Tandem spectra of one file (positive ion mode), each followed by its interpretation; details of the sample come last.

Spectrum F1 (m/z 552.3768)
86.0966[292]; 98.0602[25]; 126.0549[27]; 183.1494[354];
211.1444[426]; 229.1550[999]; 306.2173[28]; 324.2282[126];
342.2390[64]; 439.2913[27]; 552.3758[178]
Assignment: Ion C28H50N5O6+, likely [M+H]+ of C28H49N5O6; structure open. Class: Carboxylic acids and derivatives. Eluted at 3.0 min.
Assigned peaks: 552.3758: C28H50N5O6+ precursor; 342.2390: C17H32N3O4+; 324.2282: C17H30N3O3+; 229.1550: C11H21N2O3+; 211.1444: C11H19N2O2+; 183.1494: C10H19N2O+; 86.0966: C5H12N+
Chance of each structure for C28H49N5O6 [M+H]+: CC(C)CC(N)C(=O)N1CCCC1C(=O)NC(CC(C)C)C(=O)N1CCCC1C(=O)NC(CC(C)C)C(=O)O, p=0.33; CCC(C)C(N)C(=O)N1CCCC1C(=O)NC(C(=O)N1CCCC1C(=O)NC(C(=O)O)C(C)CC)C(C)CC (in silico), p=0.10; not listed, p=0.57

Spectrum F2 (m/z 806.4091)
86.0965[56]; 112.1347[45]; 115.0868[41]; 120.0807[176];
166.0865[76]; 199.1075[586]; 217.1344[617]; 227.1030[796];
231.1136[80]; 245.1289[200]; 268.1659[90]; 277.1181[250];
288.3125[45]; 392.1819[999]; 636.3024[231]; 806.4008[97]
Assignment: Ion C41H56N7O10+, likely [M+H]+ of C41H55N7O10; structure open. Class: Carboxylic acids and derivatives. Eluted at 3.1 min.
Assigned peaks: 806.4008: C41H56N7O10+ precursor; 288.3125: C15H38N5+; 277.1181: C14H17N2O4+; 268.1659: C13H22N3O3+; 245.1289: C14H17N2O2+; 231.1136: C13H15N2O2+; 227.1030: C10H15N2O4+; 217.1344: C13H17N2O+; 199.1075: C9H15N2O3+; 166.0865: C9H12NO2+; 120.0807: C8H10N+; 115.0868: C5H11N2O+; 86.0965: C5H12N+

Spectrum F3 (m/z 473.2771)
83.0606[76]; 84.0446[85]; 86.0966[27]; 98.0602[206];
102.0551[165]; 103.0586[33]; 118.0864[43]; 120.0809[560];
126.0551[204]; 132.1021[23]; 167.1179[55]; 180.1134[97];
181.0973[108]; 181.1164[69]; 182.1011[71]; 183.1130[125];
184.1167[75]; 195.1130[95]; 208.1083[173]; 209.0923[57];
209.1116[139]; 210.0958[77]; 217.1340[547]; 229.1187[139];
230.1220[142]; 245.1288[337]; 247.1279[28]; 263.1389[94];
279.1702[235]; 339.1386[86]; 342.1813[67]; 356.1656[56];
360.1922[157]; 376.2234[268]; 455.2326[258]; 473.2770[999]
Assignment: Ion C25H37N4O5+, likely [M+H]+ of C25H36N4O5; structure open. Class: Polypeptides. Eluted at 3.1 min.
Assigned peaks: 473.2770: C25H37N4O5+ precursor; 376.2234: C20H30N3O4+ (C5H7NO lost); 360.1922: C19H26N3O4+; 342.1813: C19H24N3O3+; 279.1702: C15H23N2O3+; 263.1389: C14H19N2O3+; 245.1288: C14H17N2O2+; 229.1187: C10H17N2O4+; 217.1340: C13H17N2O+; 209.0923: C10H13N2O3+; 208.1083: C10H14N3O2+; 195.1130: C10H15N2O2+; 183.1130: C9H15N2O2+; 181.0973: C9H13N2O2+; 180.1134: C9H14N3O+; 167.1179: C9H15N2O+; 132.1021: C6H14NO2+; 126.0551: C6H8NO2+; 120.0809: C8H10N+; 118.0864: C5H12NO2+; 102.0551: C4H8NO2+; 98.0602: C5H8NO+; 86.0966: C5H12N+; 84.0446: C4H6NO+; 83.0606: C4H7N2+
Chance of each structure for C25H36N4O5 [M+H]+: CCC(C)C(NC(=O)C(Cc1ccccc1)NC(=O)C1CCCN1C(=O)C1CCCN1)C(=O)O (in silico), p=0.06; CC(C)CC(NC(=O)C(Cc1ccccc1)NC(=O)C1CCCN1C(=O)C1CCCN1)C(=O)O (in silico), p=0.05; not listed, p=0.89

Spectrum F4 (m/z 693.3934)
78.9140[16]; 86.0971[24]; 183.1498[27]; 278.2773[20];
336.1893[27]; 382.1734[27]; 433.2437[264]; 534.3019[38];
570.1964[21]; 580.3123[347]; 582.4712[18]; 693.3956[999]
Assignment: Ion C35H54N6NaO7+, likely [M+Na]+ of C35H54N6O7; structure open. Class: Polypeptides. Eluted at 3.1 min.
Assigned peaks: 693.3956: C35H54N6NaO7+ precursor; 534.3019: C25H43N4NaO7+•; 183.1498: C10H19N2O+; 86.0971: C5H12N+
Chance of each structure for C35H54N6O7 [M+Na]+: CC(C)CC(NC(=O)C(Cc1ccccc1)NC(=O)C1CCCN1C(=O)C1CCCN1C(=O)C(NC(=O)C(N)C(C)C)C(C)C)C(=O)O, p=0.45; CCC(C)C(NC(=O)C(Cc1ccccc1)NC(=O)C1CCCN1C(=O)C1CCCN1C(=O)C(NC(=O)C(N)C(C)C)C(C)C)C(=O)O (in silico), p=0.05; not listed, p=0.50

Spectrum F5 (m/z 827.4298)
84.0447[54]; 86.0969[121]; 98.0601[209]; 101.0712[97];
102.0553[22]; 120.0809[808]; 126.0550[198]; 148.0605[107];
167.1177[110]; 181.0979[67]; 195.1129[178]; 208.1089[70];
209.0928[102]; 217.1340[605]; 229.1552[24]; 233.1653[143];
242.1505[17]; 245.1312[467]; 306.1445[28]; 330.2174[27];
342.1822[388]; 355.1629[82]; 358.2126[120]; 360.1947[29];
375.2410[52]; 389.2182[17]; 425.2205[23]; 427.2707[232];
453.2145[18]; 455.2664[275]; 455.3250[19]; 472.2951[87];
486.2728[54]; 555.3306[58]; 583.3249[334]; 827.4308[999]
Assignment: Ion C40H59N8O11+, likely [M+H]+ of C40H58N8O11; structure open. Eluted at 3.2 min.
Assigned peaks: 827.4308: C40H59N8O11+ precursor; 358.2126: C20H28N3O3+; 342.1822: C19H24N3O3+; 233.1653: C14H21N2O+; 217.1340: C13H17N2O+; 209.0928: C10H13N2O3+; 208.1089: C10H14N3O2+; 195.1129: C10H15N2O2+; 181.0979: C9H13N2O2+; 167.1177: C9H15N2O+; 148.0605: C5H10NO4+; 126.0550: C6H8NO2+; 120.0809: C8H10N+; 101.0712: C4H9N2O+; 98.0601: C5H8NO+; 86.0969: C5H12N+; 84.0447: C4H6NO+

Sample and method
Species: Bacillus subtilis
MS platform: Q Exactive
Genotype: surfactin (srf) cluster knockout
Project: IIN - Bacillus subtilis delta-SRF
Keywords: Metabolomics, Surfactine, Bacillus subtilis, Ion Identity Networking
